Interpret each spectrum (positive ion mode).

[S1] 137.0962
79.0543 5 C6H7+
81.0337 3 C5H5O+
81.0700 42 C6H9+
83.0492 4 C5H7O+
88.9685 3
91.0543 7 C7H7+
93.0700 5 C7H9+
95.0491 2 C6H7O+
95.0855 34 C7H11+
107.0492 4 C7H7O+
107.0854 2
109.0477 1
109.0648 3 C7H9O+
109.1012 31 C8H13+
117.0700 1
119.0855 27 C9H11+
121.0649 2 C8H9O+
122.0726 20 C8H10O+•
128.9507 11
137.0961 100 C9H13O+ precursor
Annotation?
Composition C9H13O+; not identified further. (p = 1.00). Observed at 555 s.

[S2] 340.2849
81.0701 11 C6H9+
83.0857 14 C6H11+
91.0542 3 C7H7+
93.0699 3 C7H9+
95.0855 11 C7H11+
97.1012 10 C7H13+
107.0856 3 C8H11+
109.1012 8 C8H13+
111.1169 3 C8H15+
119.0856 4 C9H11+
123.1167 3 C9H15+
133.1012 5 C10H13+
142.1590 10 C9H20N+
147.1168 4 C11H15+
154.1225 5 C9H16NO+
172.1332 4 C9H18NO2+
245.2264 4 C18H29+
263.2370 7 C18H31O+
280.2635 14 C18H34NO+
298.2742 18 C18H36NO2+
322.2744 4 C20H36NO2+
340.2847 100 C20H38NO3+ precursor
Identity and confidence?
Composition C20H38NO3+; not identified further. (p = 1.00). Observed at 555 s.

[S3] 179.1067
81.0701 12 C6H9+
88.9685 3
91.0543 5 C7H7+
93.0700 4 C7H9+
95.0856 9 C7H11+
105.0700 16 C8H9+
109.1013 8 C8H13+
119.0854 3 C9H11+
123.1168 13 C9H15+
128.0621 3 C10H8+•
128.9508 13
133.1012 13 C10H13+
136.0883 3
137.0962 11 C9H13O+
143.0855 3 C11H11+
146.0726 10 C10H10O+•
146.9613 9
151.1119 10 C10H15O+
161.0962 28 C11H13O+
161.1325 5
164.0833 4 C10H12O2+•
179.1067 100 C11H15O2+ precursor
What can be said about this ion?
Composition C11H15O2+; not identified further. (p = 1.00). Observed at 556 s.

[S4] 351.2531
79.0545 26 C6H7+
81.0336 15 C5H5O+
81.0701 36 C6H9+
85.0285 17 C4H5O2+
87.0441 18 C4H7O2+
91.0542 16 C7H7+
93.0700 42 C7H9+
95.0492 20 C6H7O+
95.0856 43 C7H11+
103.0390 31 C4H7O3+
105.0700 14 C8H9+
107.0856 23 C8H11+
109.1013 39 C8H13+
113.0598 21 C6H9O2+
121.1012 87
133.1012 14 C10H13+
135.1169 62
191.1795 100 C14H23+
199.1485 15
217.1952 18 C16H25+
255.2112 26 C19H27+
273.2214 26 C19H29O+
What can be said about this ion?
C21H35O4+; most likely C21H34O4 as [M+H]+. No structure assigned. (p = 0.78). Observed at 556 s.

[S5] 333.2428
79.0545 47 C6H7+
81.0337 52 C5H5O+
81.0701 69 C6H9+
85.0286 46 C4H5O2+
91.0543 42 C7H7+
93.0700 58 C7H9+
95.0492 50 C6H7O+
95.0856 57 C7H11+
105.0699 29 C8H9+
107.0855 30 C8H11+
109.1014 31 C8H13+
119.0858 23 C9H11+
121.1012 100
131.0857 28 C10H11+
133.1012 32 C10H13+
135.1168 60
147.1169 25 C11H15+
185.1329 24 C14H17+
191.1795 62 C14H23+
217.1953 63 C16H25+
255.2110 68 C19H27+
273.2216 38 C19H29O+
Best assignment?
Composition C21H33O3+; not identified further. (p = 0.99). Observed at 557 s.

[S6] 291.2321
79.0544 6 C6H7+
81.0338 4 C5H5O+
81.0701 16 C6H9+
87.0442 12 C4H7O2+
91.0544 4 C7H7+
93.0699 7 C7H9+
95.0492 35 C6H7O+
95.0856 15 C7H11+
105.0700 3
107.0494 2
107.0856 5 C8H11+
109.1013 8 C8H13+
113.0597 100 C6H9O2+
119.0857 3
121.1013 4
123.1168 2
133.1011 3
135.1167 5
147.1168 3
149.1328 2
217.1945 3
291.2323 16 C19H31O2+ precursor
Annotation?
Composition C19H31O2+; not identified further. (p = 1.00). Observed at 557 s.

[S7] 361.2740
79.0545 8 C6H7+
81.0337 12 C5H5O+
81.0701 24 C6H9+
91.0543 100 C7H7+
92.0579 8
93.0701 13 C7H9+
95.0491 6 C6H7O+
95.0856 23 C7H11+
105.0700 9 C8H9+
107.0856 8 C8H11+
109.1012 14 C8H13+
117.0698 6 C9H9+
119.0855 14 C9H11+
121.0648 13 C8H9O+
121.1012 8
131.0859 7 C10H11+
145.1010 10 C11H13+
171.1166 6 C13H15+
268.2999 22
269.3041 10
301.2528 14 C21H33O+
361.2723 13 C23H37O3+ precursor
What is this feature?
Composition C23H37O3+; not identified further. (p = 1.00). Observed at 559 s.

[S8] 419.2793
81.0701 33 C6H9+
93.0699 16 C7H9+
95.0856 29 C7H11+
107.0855 13 C8H11+
109.1012 15 C8H13+
121.1011 11
137.0596 73 C8H9O2+
138.0630 35
151.0754 32 C9H11O2+
163.0752 32 C10H11O2+
164.0788 21
165.0916 11 C10H13O2+
167.0703 100 C9H11O3+
177.0912 27 C11H13O2+
178.0947 14
189.0909 23 C12H13O2+
191.1068 20 C12H15O2+
192.1104 19
203.1067 14 C13H15O2+
207.1016 13 C12H15O3+
383.2579 18 C25H35O3+
401.2683 58 C25H37O4+
Which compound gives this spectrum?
Composition C25H39O5+; not identified further. (p = 0.99). Observed at 560 s.

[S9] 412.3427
71.0859 4 C5H11+
81.0701 5 C6H9+
83.0857 2 C6H11+
86.0966 100 C5H12N+
95.0857 3 C7H11+
132.1019 33 C6H14NO2+
141.1275 2
366.3369 24 C23H44NO2+
394.3296 2
412.3470 2 C24H46NO4+ precursor
Annotation?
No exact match. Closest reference: 3-hydroxyhexadecanoyl leucine, CCCCCCCCCCCCCC(O)CC(=O)NC(CC(C)C)C(=O)O ([M+H]+ 386.3265), shifted by +26.0157 (+C2H2). So [M+H]+ of C24H45NO4. Reads as C2H2 more (two carbons and a double bond). The link is tentative. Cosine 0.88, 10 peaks. Observed at 562 s.

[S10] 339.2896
79.0544 38 C6H7+
81.0701 97 C6H9+
83.0857 38 C6H11+
85.0286 39
87.0441 18
91.0543 25 C7H7+
93.0700 40 C7H9+
95.0492 23
95.0856 100 C7H11+
97.1012 31 C7H13+
105.0699 19 C8H9+
107.0855 35 C8H11+
109.1012 49 C8H13+
113.0597 47 C6H9O2+
119.0856 25 C9H11+
121.1012 48
123.1168 21 C9H15+
133.1013 24 C10H13+
135.1168 30
285.2577 19
303.2683 18 C21H35O+
321.2790 32 C21H37O2+
What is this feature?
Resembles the [M+H]+ spectrum of FA 20:2 (m/z 309.2788); the precursor differs by +CH2O. That gives C21H38O3 ([M+H]+). The formula is firmer than the structure. Observed at 562 s.

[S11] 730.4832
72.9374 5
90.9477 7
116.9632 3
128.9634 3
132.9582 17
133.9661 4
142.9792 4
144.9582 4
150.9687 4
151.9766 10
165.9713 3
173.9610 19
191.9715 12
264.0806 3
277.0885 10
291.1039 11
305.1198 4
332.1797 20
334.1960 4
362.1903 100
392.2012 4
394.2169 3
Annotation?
No confident match or formula. Observed at 563 s.

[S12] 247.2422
79.0545 26 C6H7+
81.0701 19 C6H9+
83.0857 3
91.0543 2
93.0700 33 C7H9+
95.0856 21 C7H11+
107.0855 15 C8H11+
109.1012 10 C8H13+
121.1012 100
123.1168 3
135.1168 32
149.1325 7 C11H17+
151.1483 3
163.1486 3
165.1637 3
247.2421 47 C18H31+ precursor
Identity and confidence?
Composition C18H31+; not identified further. (p = 1.00). Observed at 564 s.

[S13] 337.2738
79.0545 33 C6H7+
81.0701 100 C6H9+
83.0493 15 C5H7O+
83.0858 32 C6H11+
91.0543 26 C7H7+
93.0700 43 C7H9+
95.0856 97 C7H11+
97.1013 22 C7H13+
105.0700 18 C8H9+
107.0856 26 C8H11+
109.1013 43 C8H13+
119.0856 21 C9H11+
121.1012 36
123.1168 19 C9H15+
133.1012 27 C10H13+
135.1168 21
147.1168 17 C11H15+
149.1326 11 C11H17+
161.1324 14 C12H17+
259.2422 13 C19H31+
263.2373 10 C18H31O+
337.2739 80 C21H37O3+ precursor
Which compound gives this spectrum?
Composition C21H37O3+; not identified further. (p = 1.00). Observed at 564 s.

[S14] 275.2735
79.0544 30 C6H7+
81.0337 26
81.0701 63 C6H9+
83.0857 17 C6H11+
91.0544 13 C7H7+
93.0700 43 C7H9+
95.0492 10
95.0856 66 C7H11+
97.1013 13 C7H13+
105.0700 8 C8H9+
107.0856 33 C8H11+
109.1013 46 C8H13+
119.0856 9 C9H11+
121.1012 69
123.1168 22 C9H15+
135.1169 45
137.1326 10 C10H17+
147.1169 8 C11H15+
149.1326 30 C11H17+
163.1482 13 C12H19+
165.0911 8
275.2748 100 C20H35+ precursor
What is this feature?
Composition C20H35+; not identified further. (p = 1.00). Observed at 566 s.

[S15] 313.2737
71.0495 10 C4H7O+
71.0859 2
79.0545 4 C6H7+
81.0701 11 C6H9+
83.0857 11 C6H11+
85.0286 8 C4H5O2+
87.0442 8 C4H7O2+
91.0543 3
93.0699 4 C7H9+
95.0492 33 C6H7O+
95.0855 11 C7H11+
97.1013 7 C7H13+
105.0699 2
107.0855 3
109.1012 5 C8H13+
113.0597 100 C6H9O2+
119.0856 3
121.1013 5
123.1169 3
135.1170 3
237.2212 6 C16H29O+
295.2633 36 C19H35O2+
Identity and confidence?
Composition C19H37O3+; not identified further. (p = 0.99). Observed at 567 s.

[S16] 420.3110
71.0858 3 C5H11+
81.0700 4 C6H9+
83.0855 2 C6H11+
91.0543 9 C7H7+
95.0855 5 C7H11+
109.1012 2 C8H13+
119.0492 14 C8H7O+
123.0440 18 C7H7O2+
136.0757 100 C8H10NO+
147.0441 10 C9H7O2+
165.0547 51 C9H9O3+
165.0912 3
182.0812 64 C9H12NO3+
295.1444 10
What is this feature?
Putatively Tyr-C16:0 (C25H41NO4, [M+H]+): CCCCCCCCCCCCCCCC(=O)NC(Cc1ccc(O)cc1)C(=O)O Branching and double-bond position are not determined by this spectrum. Belongs to Organic acids and derivatives > Carboxylic acids and derivatives. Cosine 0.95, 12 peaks. Observed at 567 s.

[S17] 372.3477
70.0654 17 C4H8N+
81.0701 15 C6H9+
83.0856 7 C6H11+
86.0967 10 C5H12N+
88.0758 31 C4H10NO+
95.0856 24 C7H11+
97.1013 7 C7H13+
102.0914 42 C5H12NO+
109.1010 11 C8H13+
116.0707 30 C5H10NO2+
134.0811 37 C5H12NO3+
135.0440 5
240.2684 6 C16H34N+
252.2684 32 C17H34N+
270.2788 36 C17H36NO+
283.2628 10 C18H35O2+
288.2901 6 C17H38NO2+
308.2951 8 C20H38NO+
311.2939 6 C20H39O2+
336.3263 6 C22H42NO+
354.2929 5
354.3368 100 C22H44NO2+
What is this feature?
Lipid Cer 22:0;O2 (C22H45NO3, [M+H]+); chains and positions are not fixed. (p = 0.93). Observed at 569 s.

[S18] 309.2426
79.0544 57 C6H7+
81.0701 100 C6H9+
83.0493 48 C5H7O+
83.0858 28 C6H11+
91.0542 41 C7H7+
93.0699 84 C7H9+
95.0856 88 C7H11+
97.1011 16 C7H13+
105.0699 24 C8H9+
107.0856 49 C8H11+
109.1012 49 C8H13+
111.0444 14 C6H7O2+
119.0855 31 C9H11+
121.1012 50
123.1168 21 C9H15+
133.1013 28 C10H13+
135.1168 35
147.1169 22 C11H15+
149.1327 18 C11H17+
193.1958 16 C14H25+
291.2331 17
309.2423 25 C19H33O3+ precursor
What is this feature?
Composition C19H33O3+; not identified further. (p = 1.00). Observed at 569 s.

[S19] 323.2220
79.0545 38 C6H7+
81.0700 95 C6H9+
83.0493 64 C5H7O+
83.0857 30 C6H11+
87.0441 32 C4H7O2+
91.0542 36 C7H7+
93.0699 50 C7H9+
95.0855 95 C7H11+
105.0699 31 C8H9+
107.0855 36 C8H11+
109.1012 53 C8H13+
111.0441 20 C6H7O2+
119.0856 42 C9H11+
121.1011 49
133.1011 44 C10H13+
135.1168 35
147.1168 33 C11H15+
161.1325 21 C12H17+
165.1638 36 C12H21+
217.1952 34 C16H25+
263.2006 33 C17H27O2+
281.2112 100 C17H29O3+
Best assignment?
Composition C19H31O4+; not identified further. (p = 0.95). Observed at 570 s.

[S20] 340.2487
79.0545 13 C6H7+
81.0700 40 C6H9+
83.0493 36 C5H7O+
83.0857 16 C6H11+
91.0542 12 C7H7+
93.0698 23 C7H9+
95.0855 37 C7H11+
105.0699 9 C8H9+
107.0855 18 C8H11+
109.1013 24 C8H13+
111.0441 15 C6H7O2+
119.0854 19 C9H11+
121.1012 19
123.1167 10 C9H15+
133.1011 25 C10H13+
135.1166 20
147.1165 11 C11H15+
165.1638 23 C12H21+
217.1953 27 C16H25+
263.2007 26 C17H27O2+
281.2110 100 C17H29O3+
323.2216 19 C19H31O4+
Identity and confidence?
C19H34NO4+; most likely C19H30O4 as [M+NH4]+. No structure assigned. (p = 0.97). Observed at 570 s.

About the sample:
The study covers: Homo sapiens, Solanum lycopersicum
MS platform: Q Exactive
Study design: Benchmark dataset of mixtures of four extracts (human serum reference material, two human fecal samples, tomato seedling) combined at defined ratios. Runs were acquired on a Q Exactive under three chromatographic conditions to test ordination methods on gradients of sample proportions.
This injection: material: mixture of extracts; group: mixture percent fecal 1_fecal 2_tomato_serum: 50_50_0_0; method: C18-polar chromatography, positive mode, Q Exactive; extract: 70/30 methanol/water, SPE
Study: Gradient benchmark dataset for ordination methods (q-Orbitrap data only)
